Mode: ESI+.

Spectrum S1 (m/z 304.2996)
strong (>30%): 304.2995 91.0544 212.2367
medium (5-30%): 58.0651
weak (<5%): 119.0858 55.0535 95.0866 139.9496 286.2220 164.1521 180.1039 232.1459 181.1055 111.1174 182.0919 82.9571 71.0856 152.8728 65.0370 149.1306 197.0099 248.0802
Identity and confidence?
Benzododecinium, CCCCCCCCCCCC[N+](C)(C)Cc1ccccc1 or a close isomer (C21H38N, [M]+). Likely class: Benzene and substituted derivatives. Estimated probability 0.96. tR 2442 s.
Candidates for C21H38N [M]+, with the chance of each: Benzododecinium, CCCCCCCCCCCC[N+](C)(C)Cc1ccccc1, p=0.96; other, p=0.04
Peaks: m/z 58.0651 C3H8N+; m/z 91.0544 C7H7+; m/z 212.2367 C14H30N+ (loss of C7H8); m/z 304.2995 C21H38N+ (precursor)

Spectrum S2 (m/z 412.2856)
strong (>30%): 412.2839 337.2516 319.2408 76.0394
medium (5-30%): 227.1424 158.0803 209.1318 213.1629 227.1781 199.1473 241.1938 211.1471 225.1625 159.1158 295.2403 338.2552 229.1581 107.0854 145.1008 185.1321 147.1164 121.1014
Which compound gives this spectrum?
Ion formula C26H38NO3+; adduct and structure open. Likely class: Steroids and steroid derivatives. Possibly formed in the source. Estimated probability 0.99. tR 2421 s.
Peaks: m/z 76.0394 C2H6NO2+; m/z 107.0854 C8H11+; m/z 121.1014 C9H13+; m/z 145.1008 C11H13+; m/z 147.1164 C11H15+; m/z 158.0803 C7H12NO3+; m/z 159.1158 C12H15+; m/z 185.1321 C14H17+; m/z 199.1473 C15H19+; m/z 209.1318 C16H17+; m/z 211.1471 C16H19+; m/z 213.1629 C16H21+ (loss of C10H17NO3); m/z 225.1625 C17H21+ (loss of C9H17NO3); m/z 227.1424 C16H19O+ (loss of C10H19NO2); m/z 227.1781 C17H23+ (loss of C9H15NO3); m/z 229.1581 C16H21O+ (loss of C10H17NO2); m/z 241.1938 C18H25+ (loss of C8H13NO3); m/z 295.2403 C22H31+ (loss of C4H7NO3); m/z 319.2408 C24H31+ (loss of C2H7NO3); m/z 337.2516 C24H33O+ (loss of C2H5NO2); m/z 412.2839 C26H38NO3+ (precursor)

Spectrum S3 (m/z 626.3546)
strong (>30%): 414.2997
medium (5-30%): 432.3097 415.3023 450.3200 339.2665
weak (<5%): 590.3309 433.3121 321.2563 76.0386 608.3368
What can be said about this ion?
Likely formula C32H51NO11 ([M+H]+, ion C32H52NO11+). Likely class: Steroids and steroid derivatives. Estimated probability 0.96. tR 2500 s.
Candidates for C32H51NO11 [M+H]+, with the chance of each: CC(CCC(=O)NCC(=O)O)C1CCC2C3CCC4CC(OC5OC(C(=O)O)C(O)C(O)C5O)CCC4(C)C3CC(O)C12C (in silico), p=0.17; Glycochenodeoxycholic acid 3-glucuronide, CC(CCC(=O)NCC(=O)O)C1CCC2C3C(O)CC4CC(OC5OC(C(=O)O)C(O)C(O)C5O)CCC4(C)C3CCC12C, p=0.15; other, p=0.68
Peaks: m/z 339.2665 C24H35O+; m/z 414.2997 C26H40NO3+; m/z 432.3097 C26H42NO4+ (loss of C6H10O7); m/z 450.3200 C26H44NO5+ (loss of C6H8O6)

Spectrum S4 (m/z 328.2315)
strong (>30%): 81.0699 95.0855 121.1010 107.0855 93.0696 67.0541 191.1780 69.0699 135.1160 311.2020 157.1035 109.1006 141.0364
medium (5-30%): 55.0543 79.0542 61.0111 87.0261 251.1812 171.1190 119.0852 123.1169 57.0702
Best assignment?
Ion formula C18H34NO2S+; adduct and structure open. Estimated probability 0.94. tR 2474 s.
Peaks: m/z 55.0543 C4H7+; m/z 57.0702 C4H9+; m/z 61.0111 C2H5S+; m/z 67.0541 C5H7+; m/z 69.0699 C5H9+; m/z 79.0542 C6H7+; m/z 81.0699 C6H9+; m/z 87.0261 C4H7S+; m/z 93.0696 C7H9+; m/z 95.0855 C7H11+; m/z 107.0855 C8H11+; m/z 109.1006 C8H13+; m/z 119.0852 C9H11+; m/z 121.1010 C9H13+; m/z 123.1169 C9H15+; m/z 135.1160 C10H15+ (loss of C8H19NO2S); m/z 141.0364 C7H9OS+ (loss of C11H25NO); m/z 157.1035 C9H17S+ (loss of C9H17NO2); m/z 171.1190 C10H19S+ (loss of C8H15NO2); m/z 191.1780 C14H23+ (loss of C4H11NO2S); m/z 251.1812 C16H27S+ (loss of C2H7NO2); m/z 311.2020 C18H31O2S+ (loss of NH3)

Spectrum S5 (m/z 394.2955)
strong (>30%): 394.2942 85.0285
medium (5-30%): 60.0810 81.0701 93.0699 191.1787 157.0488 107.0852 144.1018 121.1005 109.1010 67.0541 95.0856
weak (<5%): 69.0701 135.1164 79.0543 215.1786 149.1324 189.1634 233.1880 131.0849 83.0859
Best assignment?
Lipid: CAR 16:3 (C23H39NO4, [M+H]+). tR 2471 s.
Peaks: m/z 60.0810 C3H10N+; m/z 67.0541 C5H7+; m/z 69.0701 C5H9+; m/z 79.0543 C6H7+; m/z 81.0701 C6H9+; m/z 85.0285 C4H5O2+; m/z 93.0699 C7H9+; m/z 95.0856 C7H11+; m/z 107.0852 C8H11+; m/z 109.1010 C8H13+; m/z 121.1005 C9H13+; m/z 135.1164 C10H15+; m/z 144.1018 C7H14NO2+; m/z 157.0488 C7H9O4+; m/z 191.1787 C14H23+; m/z 215.1786 C16H23+ (loss of C7H17NO4); m/z 394.2942 C23H40NO4+ (precursor)

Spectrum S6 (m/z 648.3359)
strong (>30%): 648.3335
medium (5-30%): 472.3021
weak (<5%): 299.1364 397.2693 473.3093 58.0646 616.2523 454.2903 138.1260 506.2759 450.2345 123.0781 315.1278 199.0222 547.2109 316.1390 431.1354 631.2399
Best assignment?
Likely formula C32H51NO11 ([M+Na]+, ion C32H51NNaO11+). Likely class: Steroids and steroid derivatives. Estimated probability 0.94. tR 2425 s.
Candidates for C32H51NO11 [M+Na]+, with the chance of each: Glycochenodeoxycholic acid 3-glucuronide, CC(CCC(=O)NCC(=O)O)C1CCC2C3C(O)CC4CC(OC5OC(C(=O)O)C(O)C(O)C5O)CCC4(C)C3CCC12C, p=0.25; CC(CCC(=O)NCC(=O)O)C1CCC2C3CCC4CC(OC5OC(C(=O)O)C(O)C(O)C5O)CCC4(C)C3CC(O)C12C (in silico), p=0.06; other, p=0.69
Peaks: m/z 58.0646 C3H8N+; m/z 397.2693 C24H38NaO3+; m/z 454.2903 C26H41NNaO4+ (loss of C6H10O7); m/z 472.3021 C26H43NNaO5+ (loss of C6H8O6); m/z 648.3335 C32H51NNaO11+ (precursor)

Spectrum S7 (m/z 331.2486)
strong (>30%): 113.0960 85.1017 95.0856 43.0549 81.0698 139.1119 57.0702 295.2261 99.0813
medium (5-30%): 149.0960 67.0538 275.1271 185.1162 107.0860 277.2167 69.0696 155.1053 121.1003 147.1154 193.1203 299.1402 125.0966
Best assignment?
Likely formula C18H34O5 ([M+H]+, ion C18H35O5+). Likely class: Fatty Acyls. Estimated probability 0.94. tR 2410 s.
Peaks: m/z 43.0549 C3H7+; m/z 57.0702 C4H9+; m/z 67.0538 C5H7+; m/z 69.0696 C5H9+; m/z 81.0698 C6H9+; m/z 85.1017 C6H13+; m/z 95.0856 C7H11+; m/z 107.0860 C8H11+; m/z 113.0960 C7H13O+; m/z 121.1003 C9H13+; m/z 125.0966 C8H13O+; m/z 139.1119 C9H15O+ (loss of C9H20O4); m/z 149.0960 C10H13O+ (loss of C8H22O4); m/z 155.1053 C9H15O2+ (loss of C9H20O3); m/z 185.1162 C10H17O3+ (loss of C8H18O2); m/z 277.2167 C18H29O2+ (loss of 3 H2O); m/z 295.2261 C18H31O3+ (loss of 2 H2O)

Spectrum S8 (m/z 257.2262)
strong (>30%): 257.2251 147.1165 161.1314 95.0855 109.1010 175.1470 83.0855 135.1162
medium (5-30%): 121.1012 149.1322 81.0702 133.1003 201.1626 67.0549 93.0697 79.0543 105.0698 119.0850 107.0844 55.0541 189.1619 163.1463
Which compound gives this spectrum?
Ion formula C19H29+; adduct and structure open. Likely class: Steroids and steroid derivatives. Estimated probability 1.00. tR 2439 s.
Candidates, with the chance of each: Androstane-3,17-diol, CC12CCC3C(CCC4CC(O)CCC43C)C1CCC2O as [M+H-2H2O]+, p=0.17; CC12CCCC1C1CC=C3CC(O)CCC3(C)C1CC2 as [M+H-H2O]+, p=0.09; CC12CCCC=C1CCC1C2CCC2(C)C(O)CCC12 as [M+H-H2O]+, p=0.09; other, p=0.65
Peaks: m/z 55.0541 C4H7+; m/z 67.0549 C5H7+ (loss of C14H22); m/z 79.0543 C6H7+ (loss of C13H22); m/z 81.0702 C6H9+ (loss of C13H20); m/z 83.0855 C6H11+ (loss of C13H18); m/z 93.0697 C7H9+ (loss of C12H20); m/z 95.0855 C7H11+ (loss of C12H18); m/z 105.0698 C8H9+ (loss of C11H20); m/z 107.0844 C8H11+ (loss of C11H18); m/z 109.1010 C8H13+ (loss of C11H16); m/z 119.0850 C9H11+ (loss of C10H18); m/z 121.1012 C9H13+ (loss of C10H16); m/z 133.1003 C10H13+ (loss of C9H16); m/z 135.1162 C10H15+ (loss of C9H14); m/z 147.1165 C11H15+ (loss of C8H14); m/z 149.1322 C11H17+ (loss of C8H12); m/z 161.1314 C12H17+ (loss of C7H12); m/z 175.1470 C13H19+ (loss of C6H10); m/z 201.1626 C15H21+ (loss of C4H8); m/z 257.2251 C19H29+ (precursor)

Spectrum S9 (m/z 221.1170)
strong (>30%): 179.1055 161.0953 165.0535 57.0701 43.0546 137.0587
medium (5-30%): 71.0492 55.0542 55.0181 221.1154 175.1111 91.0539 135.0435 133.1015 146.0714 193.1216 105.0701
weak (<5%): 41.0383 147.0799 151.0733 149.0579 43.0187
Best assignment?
Ion formula C13H17O3+; adduct and structure open. Estimated probability 1.00. tR 2444 s.
Peaks: m/z 41.0383 C3H5+ (loss of C10H12O3); m/z 43.0546 C3H7+ (loss of C10H10O3); m/z 55.0181 C3H3O+ (loss of C10H14O2); m/z 55.0542 C4H7+ (loss of C9H10O3); m/z 57.0701 C4H9+ (loss of C9H8O3); m/z 71.0492 C4H7O+ (loss of C9H10O2); m/z 91.0539 C7H7+ (loss of C6H10O3); m/z 105.0701 C8H9+ (loss of C5H8O3); m/z 133.1015 C10H13+ (loss of C3H4O3); m/z 135.0435 C8H7O2+ (loss of C5H10O); m/z 137.0587 C8H9O2+ (loss of C5H8O); m/z 147.0799 C10H11O+ (loss of C3H6O2); m/z 161.0953 C11H13O+ (loss of C2H4O2); m/z 165.0535 C9H9O3+ (loss of C4H8); m/z 175.1111 C12H15O+ (loss of CH2O2); m/z 179.1055 C11H15O2+ (loss of C2H2O); m/z 193.1216 C12H17O2+ (loss of CO); m/z 221.1154 C13H17O3+ (precursor)

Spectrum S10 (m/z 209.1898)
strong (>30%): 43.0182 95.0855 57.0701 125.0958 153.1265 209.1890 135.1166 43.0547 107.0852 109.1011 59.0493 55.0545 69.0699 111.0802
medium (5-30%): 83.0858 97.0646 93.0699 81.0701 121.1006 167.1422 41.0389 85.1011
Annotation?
Ion formula C14H25O+; adduct and structure open. Estimated probability 1.00. tR 2462 s.
Peaks: m/z 41.0389 C3H5+ (loss of C11H20O); m/z 43.0182 C2H3O+ (loss of C12H22); m/z 43.0547 C3H7+ (loss of C11H18O); m/z 55.0545 C4H7+ (loss of C10H18O); m/z 57.0701 C4H9+ (loss of C10H16O); m/z 59.0493 C3H7O+ (loss of C11H18); m/z 69.0699 C5H9+ (loss of C9H16O); m/z 81.0701 C6H9+ (loss of C8H16O); m/z 83.0858 C6H11+ (loss of C8H14O); m/z 85.1011 C6H13+ (loss of C8H12O); m/z 93.0699 C7H9+ (loss of C7H16O); m/z 95.0855 C7H11+ (loss of C7H14O); m/z 97.0646 C6H9O+ (loss of C8H16); m/z 107.0852 C8H11+ (loss of C6H14O); m/z 109.1011 C8H13+ (loss of C6H12O); m/z 111.0802 C7H11O+ (loss of C7H14); m/z 121.1006 C9H13+ (loss of C5H12O); m/z 125.0958 C8H13O+ (loss of C6H12); m/z 135.1166 C10H15+ (loss of C4H10O); m/z 153.1265 C10H17O+ (loss of C4H8); m/z 167.1422 C11H19O+ (loss of C3H6); m/z 209.1890 C14H25O+ (precursor)

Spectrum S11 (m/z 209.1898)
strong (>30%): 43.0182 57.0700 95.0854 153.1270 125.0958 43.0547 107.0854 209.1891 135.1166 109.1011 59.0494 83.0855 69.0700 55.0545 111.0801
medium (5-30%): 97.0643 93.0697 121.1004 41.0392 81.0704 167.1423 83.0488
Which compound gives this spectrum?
Ion formula C14H25O+; adduct and structure open. Estimated probability 1.00. tR 2496 s.
Peaks: m/z 41.0392 C3H5+ (loss of C11H20O); m/z 43.0182 C2H3O+ (loss of C12H22); m/z 43.0547 C3H7+ (loss of C11H18O); m/z 55.0545 C4H7+ (loss of C10H18O); m/z 57.0700 C4H9+ (loss of C10H16O); m/z 59.0494 C3H7O+ (loss of C11H18); m/z 69.0700 C5H9+ (loss of C9H16O); m/z 81.0704 C6H9+ (loss of C8H16O); m/z 83.0488 C5H7O+ (loss of C9H18); m/z 83.0855 C6H11+ (loss of C8H14O); m/z 93.0697 C7H9+ (loss of C7H16O); m/z 95.0854 C7H11+ (loss of C7H14O); m/z 97.0643 C6H9O+ (loss of C8H16); m/z 107.0854 C8H11+ (loss of C6H14O); m/z 109.1011 C8H13+ (loss of C6H12O); m/z 111.0801 C7H11O+ (loss of C7H14); m/z 121.1004 C9H13+ (loss of C5H12O); m/z 125.0958 C8H13O+ (loss of C6H12); m/z 135.1166 C10H15+ (loss of C4H10O); m/z 153.1270 C10H17O+ (loss of C4H8); m/z 167.1423 C11H19O+ (loss of C3H6); m/z 209.1891 C14H25O+ (precursor)

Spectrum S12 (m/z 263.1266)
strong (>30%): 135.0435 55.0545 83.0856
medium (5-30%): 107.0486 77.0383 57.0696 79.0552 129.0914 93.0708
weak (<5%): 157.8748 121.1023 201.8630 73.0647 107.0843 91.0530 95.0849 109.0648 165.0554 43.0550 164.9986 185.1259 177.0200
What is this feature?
Ion formula C15H19O4+; adduct and structure open. Estimated probability 1.00. tR 2489 s.
Candidates for C15H20O5 [M+H-H2O]+, with the chance of each: 3-(4-carboxy-4-methylpentoxy)-4-methylbenzoic acid, Cc1ccc(C(=O)O)cc1OCCCC(C)(C)C(=O)O, p=0.30; other, p=0.70
Peaks: m/z 55.0545 C4H7+; m/z 57.0696 C4H9+; m/z 77.0383 C6H5+ (loss of C9H14O4); m/z 83.0856 C6H11+ (loss of C9H8O4); m/z 107.0486 C7H7O+ (loss of C8H12O3); m/z 129.0914 C7H13O2+ (loss of C8H6O2); m/z 135.0435 C8H7O2+ (loss of C7H12O2)

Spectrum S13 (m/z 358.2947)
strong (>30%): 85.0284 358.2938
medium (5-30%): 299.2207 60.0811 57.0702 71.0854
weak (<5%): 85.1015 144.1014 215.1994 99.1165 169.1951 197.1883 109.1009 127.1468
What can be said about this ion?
Fragments are those of a acylcarnitine. Mass fits CAR 13:0, C20H39NO4, as [M+H]+. tR 2427 s.
Peaks: m/z 57.0702 C4H9+; m/z 60.0811 C3H10N+; m/z 71.0854 C5H11+; m/z 85.0284 C4H5O2+; m/z 85.1015 C6H13+; m/z 299.2207 C17H31O4+ (loss of C3H9N); m/z 358.2938 C20H40NO4+ (precursor)

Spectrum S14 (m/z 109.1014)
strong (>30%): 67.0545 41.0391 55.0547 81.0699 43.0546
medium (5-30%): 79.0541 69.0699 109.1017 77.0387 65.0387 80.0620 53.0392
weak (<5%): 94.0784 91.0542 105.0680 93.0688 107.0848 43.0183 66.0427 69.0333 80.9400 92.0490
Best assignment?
Ion formula C8H13+; adduct and structure open. Estimated probability 0.99. tR 2493 s.
Peaks: m/z 41.0391 C3H5+ (loss of C5H8); m/z 43.0546 C3H7+ (loss of C5H6); m/z 53.0392 C4H5+ (loss of C4H8); m/z 55.0547 C4H7+ (loss of C4H6); m/z 65.0387 C5H5+ (loss of C3H8); m/z 67.0545 C5H7+ (loss of C3H6); m/z 69.0699 C5H9+ (loss of C3H4); m/z 79.0541 C6H7+ (loss of C2H6); m/z 81.0699 C6H9+ (loss of C2H4); m/z 109.1017 C8H13+ (precursor)

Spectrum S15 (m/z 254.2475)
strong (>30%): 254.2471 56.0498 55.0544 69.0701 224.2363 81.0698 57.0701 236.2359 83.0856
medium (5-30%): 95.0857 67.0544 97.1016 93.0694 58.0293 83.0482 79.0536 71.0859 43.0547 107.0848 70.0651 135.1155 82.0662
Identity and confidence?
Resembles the [M+H-H2O]+ spectrum of SPB 18:1;O2 (m/z 282.2791); the precursor differs by -C2H4. Ion formula C16H32NO+. The scaffold is a hypothesis. tR 2454 s.
Peaks: m/z 43.0547 C3H7+; m/z 55.0544 C4H7+ (loss of C12H25NO); m/z 56.0498 C3H6N+ (loss of C13H26O); m/z 57.0701 C4H9+ (loss of C12H23NO); m/z 58.0293 C2H4NO+ (loss of C14H28); m/z 67.0544 C5H7+ (loss of C11H25NO); m/z 69.0701 C5H9+ (loss of C11H23NO); m/z 70.0651 C4H8N+ (loss of C12H24O); m/z 71.0859 C5H11+ (loss of C11H21NO); m/z 79.0536 C6H7+ (loss of C10H25NO); m/z 81.0698 C6H9+ (loss of C10H23NO); m/z 83.0482 C5H7O+ (loss of C11H25N); m/z 83.0856 C6H11+ (loss of C10H21NO); m/z 93.0694 C7H9+ (loss of C9H23NO); m/z 95.0857 C7H11+ (loss of C9H21NO); m/z 97.1016 C7H13+ (loss of C9H19NO); m/z 107.0848 C8H11+ (loss of C8H21NO); m/z 224.2363 C15H30N+ (loss of CH2O); m/z 236.2359 C16H30N+ (loss of H2O); m/z 254.2471 C16H32NO+ (precursor)

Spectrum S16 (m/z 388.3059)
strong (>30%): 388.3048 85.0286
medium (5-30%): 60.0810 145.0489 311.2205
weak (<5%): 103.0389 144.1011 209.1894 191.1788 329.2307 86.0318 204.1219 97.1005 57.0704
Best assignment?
Fragments are those of a acylcarnitine. Mass fits CAR 14:0;O, C21H41NO5, as [M+H]+. Only the carbons, unsaturation and extra oxygens of the chain are known. tR 2419 s.
Peaks: m/z 60.0810 C3H10N+; m/z 85.0286 C4H5O2+; m/z 103.0389 C4H7O3+; m/z 144.1011 C7H14NO2+; m/z 145.0489 C6H9O4+; m/z 311.2205 C18H31O4+ (loss of C3H11NO); m/z 388.3048 C21H42NO5+ (precursor)

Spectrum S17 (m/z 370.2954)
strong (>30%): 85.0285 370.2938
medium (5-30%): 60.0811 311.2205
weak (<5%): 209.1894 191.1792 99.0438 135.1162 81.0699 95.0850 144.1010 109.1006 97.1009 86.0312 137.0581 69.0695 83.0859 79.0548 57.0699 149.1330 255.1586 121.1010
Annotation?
CAR 14:1, C21H39NO4, [M+H]+; acylcarnitine by its class-specific fragments. tR 2433 s.
Peaks: m/z 60.0811 C3H10N+; m/z 85.0285 C4H5O2+; m/z 209.1894 C14H25O+ (loss of C7H15NO3); m/z 311.2205 C18H31O4+ (loss of C3H9N); m/z 370.2938 C21H40NO4+ (precursor)

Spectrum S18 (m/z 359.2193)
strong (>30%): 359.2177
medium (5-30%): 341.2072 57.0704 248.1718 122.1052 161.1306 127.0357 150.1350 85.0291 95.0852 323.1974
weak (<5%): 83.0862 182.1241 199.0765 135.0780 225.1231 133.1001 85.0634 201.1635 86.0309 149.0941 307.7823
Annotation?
Ion formula C20H32NaO4+; adduct and structure open. Estimated probability 0.95. tR 2483 s.
Candidates for C20H32O4 [M+Na]+, with the chance of each: Prostaglandin A1, CCCCCC(O)C=CC1C=CC(=O)C1CCCCCCC(=O)O, p=0.28; PGB1, CCCCCC(O)C=CC1=C(CCCCCCC(=O)O)C(=O)CC1, p=0.12; other, p=0.60
Peaks: m/z 57.0704 C4H9+; m/z 83.0862 C6H11+; m/z 85.0291 C4H5O2+; m/z 95.0852 C7H11+; m/z 127.0357 C4H8NaO3+; m/z 133.1001 C10H13+; m/z 135.0780 C7H12NaO+; m/z 149.0941 C8H14NaO+; m/z 201.1635 C15H21+ (loss of C5H11NaO4); m/z 341.2072 C20H30NaO3+ (loss of H2O); m/z 359.2177 C20H32NaO4+ (precursor)

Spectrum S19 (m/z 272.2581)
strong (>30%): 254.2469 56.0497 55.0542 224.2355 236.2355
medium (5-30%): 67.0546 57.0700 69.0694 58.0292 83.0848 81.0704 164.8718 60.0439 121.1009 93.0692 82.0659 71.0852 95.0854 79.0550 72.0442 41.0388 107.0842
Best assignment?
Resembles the [M+H]+ spectrum of SPB 17:1;O2 (m/z 286.2741); the precursor differs by -CH2. That gives C16H33NO2 ([M+H]+). Likely change: one CH2 fewer (demethylated form or lower homolog). The link is tentative. tR 2455 s.
Peaks: m/z 41.0388 C3H5+; m/z 55.0542 C4H7+; m/z 56.0497 C3H6N+; m/z 57.0700 C4H9+; m/z 58.0292 C2H4NO+; m/z 60.0439 C2H6NO+; m/z 67.0546 C5H7+; m/z 69.0694 C5H9+; m/z 71.0852 C5H11+; m/z 72.0442 C3H6NO+; m/z 79.0550 C6H7+ (loss of C10H27NO2); m/z 81.0704 C6H9+ (loss of C10H25NO2); m/z 82.0659 C5H8N+ (loss of C11H26O2); m/z 83.0848 C6H11+ (loss of C10H23NO2); m/z 93.0692 C7H9+ (loss of C9H25NO2); m/z 95.0854 C7H11+ (loss of C9H23NO2); m/z 121.1009 C9H13+ (loss of C7H21NO2); m/z 254.2469 C16H32NO+ (loss of H2O)

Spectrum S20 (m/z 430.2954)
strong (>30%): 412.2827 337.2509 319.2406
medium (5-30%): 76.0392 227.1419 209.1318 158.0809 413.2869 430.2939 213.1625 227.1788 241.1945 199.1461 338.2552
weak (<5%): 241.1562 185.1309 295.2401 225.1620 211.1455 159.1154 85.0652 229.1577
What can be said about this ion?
[M+H-2H2O]+ of glycocholic acid (C26H43NO6); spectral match. CC(CCC(=O)NCC(=O)O)C1CCC2C3C(O)CC4CC(O)CCC4(C)C3CC(O)C12C Stereochemistry is not determined. tR 2424 s.
Peaks: m/z 76.0392 C2H6NO2+; m/z 85.0652 C5H9O+; m/z 158.0809 C7H12NO3+ (piece *C(C)CCC(=O)NCC(=O)O); m/z 209.1318 C16H17+; m/z 213.1625 C16H21+; m/z 227.1419 C16H19O+; m/z 227.1788 C17H23+; m/z 229.1577 C16H21O+; m/z 241.1945 C18H25+ (loss of C8H15NO4); m/z 295.2401 C22H31+ (loss of C4H9NO4); m/z 319.2406 C24H31+ (loss of C2H9NO4); m/z 337.2509 C24H33O+ (loss of C2H7NO3); m/z 412.2827 C26H38NO3+ (loss of H2O); m/z 430.2939 C26H40NO4+ (precursor)

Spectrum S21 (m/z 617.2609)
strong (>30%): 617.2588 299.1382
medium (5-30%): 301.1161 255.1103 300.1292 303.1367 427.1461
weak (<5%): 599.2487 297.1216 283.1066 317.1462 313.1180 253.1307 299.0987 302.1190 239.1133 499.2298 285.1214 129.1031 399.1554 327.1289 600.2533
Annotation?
Likely formula C33H36N4O8 ([M+H]+, ion C33H37N4O8+). Likely class: Tetrapyrroles and derivatives. Estimated probability 0.92. tR 2452 s.
Candidates for C33H36N4O8 [M+H]+, with the chance of each: C=CC1=C(C)C(=Cc2[nH]c(Cc3[nH]c(C=C4NC(=O)C(C)C4=CC(=O)O)c(C)c3CCC(=O)O)c(CCC(=O)O)c2C)NC1=O (in silico), p=0.06; CC(=O)c1c(O)[nH]c(C=C2N=C(CC3=NC(=Cc4[nH]c(O)c(C(C)=O)c4C)C(C)=C3CCC(=O)O)C(CCC(=O)O)=C2C)c1C, p=0.05; C=CC1=C(C)C(=O)NC1=Cc1[nH]c(Cc2[nH]c(C=C3NC(=O)C(CC(=O)O)=C3C)c(C)c2CCC(=O)O)c(CCC(=O)O)c1C (in silico), p=0.03; other, p=0.86
Peaks: m/z 297.1216 C17H17N2O3+; m/z 299.1382 C17H19N2O3+; m/z 301.1161 C13H19NO7+•; m/z 303.1367 C21H19O2+; m/z 599.2487 C33H35N4O7+ (loss of H2O); m/z 617.2588 C33H37N4O8+ (precursor)

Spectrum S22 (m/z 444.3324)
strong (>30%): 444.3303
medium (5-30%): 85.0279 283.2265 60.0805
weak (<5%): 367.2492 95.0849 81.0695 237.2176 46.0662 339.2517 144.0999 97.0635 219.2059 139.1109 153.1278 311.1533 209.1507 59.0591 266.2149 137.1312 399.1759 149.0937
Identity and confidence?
Level 3: CAR 17:1;O2 | C24H45NO6 | [M+H]+. tR 2437 s.
Peaks: m/z 60.0805 C3H10N+; m/z 81.0695 C6H9+; m/z 85.0279 C4H5O2+; m/z 95.0849 C7H11+; m/z 139.1109 C9H15O+; m/z 153.1278 C10H17O+; m/z 283.2265 C17H31O3+ (loss of C7H15NO3); m/z 339.2517 C20H35O4+ (loss of C4H11NO2); m/z 444.3303 C24H46NO6+ (precursor)

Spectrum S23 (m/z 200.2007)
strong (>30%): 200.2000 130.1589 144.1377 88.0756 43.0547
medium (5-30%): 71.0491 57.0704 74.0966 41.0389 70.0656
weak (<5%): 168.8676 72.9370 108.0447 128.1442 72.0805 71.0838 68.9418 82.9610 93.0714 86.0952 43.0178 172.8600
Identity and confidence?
Likely formula C12H25NO ([M+H]+, ion C12H26NO+). Estimated probability 0.98. tR 2436 s.
Candidates for C12H25NO [M+H]+, with the chance of each: N,N-dibutylbutanamide, CCCCN(CCCC)C(=O)CCC, p=0.47; other, p=0.53
Peaks: m/z 41.0389 C3H5+ (loss of C9H21NO); m/z 43.0547 C3H7+ (loss of C9H19NO); m/z 57.0704 C4H9+ (loss of C8H17NO); m/z 70.0656 C4H8N+ (loss of C8H18O); m/z 71.0491 C4H7O+ (loss of C8H19N); m/z 74.0966 C4H12N+ (loss of C8H14O); m/z 88.0756 C4H10NO+ (loss of C8H16); m/z 130.1589 C8H20N+ (loss of C4H6O); m/z 144.1377 C8H18NO+ (loss of C4H8); m/z 200.2000 C12H26NO+ (precursor)

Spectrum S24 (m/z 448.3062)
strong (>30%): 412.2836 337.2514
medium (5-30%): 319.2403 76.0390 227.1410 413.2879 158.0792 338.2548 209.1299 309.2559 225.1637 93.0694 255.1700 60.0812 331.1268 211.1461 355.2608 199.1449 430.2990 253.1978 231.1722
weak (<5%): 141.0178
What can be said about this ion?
glycocholic acid, CC(CCC(=O)NCC(=O)O)C1CCC2C3C(O)CC4CC(O)CCC4(C)C3CC(O)C12C or a close isomer (C26H43NO6, [M+H-H2O]+). Likely class: Steroids and steroid derivatives. Estimated probability 0.93. tR 2429 s.
Candidates for C26H43NO6 [M+H-H2O]+, with the chance of each: glycocholic acid, CC(CCC(=O)NCC(=O)O)C1CCC2C3C(O)CC4CC(O)CCC4(C)C3CC(O)C12C, p=0.12; CC(CCC(=O)NCC(=O)O)C1CCC2C3(O)CCC4CC(O)CCC4(C)C3CC(O)C12C, p=0.04; other, p=0.84
Peaks: m/z 60.0812 C3H10N+; m/z 76.0390 C2H6NO2+; m/z 93.0694 C7H9+; m/z 141.0178 C6H5O4+; m/z 225.1637 C17H21+; m/z 309.2559 C23H33+ (loss of C3H9NO5); m/z 319.2403 C24H31+ (loss of C2H11NO5); m/z 337.2514 C24H33O+ (loss of C2H9NO4); m/z 355.2608 C24H35O2+ (loss of C2H7NO3); m/z 412.2836 C26H38NO3+ (loss of 2 H2O)

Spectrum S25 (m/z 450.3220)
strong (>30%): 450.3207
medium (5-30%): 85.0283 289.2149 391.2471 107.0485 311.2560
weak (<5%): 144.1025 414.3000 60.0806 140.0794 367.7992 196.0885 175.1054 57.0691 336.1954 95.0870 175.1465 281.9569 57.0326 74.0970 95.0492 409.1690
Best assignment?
Lipid: CAR 19:4;O (C26H43NO5, [M+H]+). tR 2443 s.
Peaks: m/z 57.0326 C3H5O+; m/z 57.0691 C4H9+; m/z 60.0806 C3H10N+; m/z 74.0970 C4H12N+; m/z 85.0283 C4H5O2+; m/z 95.0492 C6H7O+; m/z 107.0485 C7H7O+; m/z 144.1025 C7H14NO2+; m/z 289.2149 C19H29O2+ (loss of C7H15NO3); m/z 311.2560 C19H35O3+ (loss of C7H9NO2); m/z 391.2471 C23H35O5+ (loss of C3H9N); m/z 414.3000 C26H40NO3+ (loss of 2 H2O); m/z 450.3207 C26H44NO5+ (precursor)

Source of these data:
Source: Homo sapiens
Instrument: 6545 Q-TOF LC/MS
Study: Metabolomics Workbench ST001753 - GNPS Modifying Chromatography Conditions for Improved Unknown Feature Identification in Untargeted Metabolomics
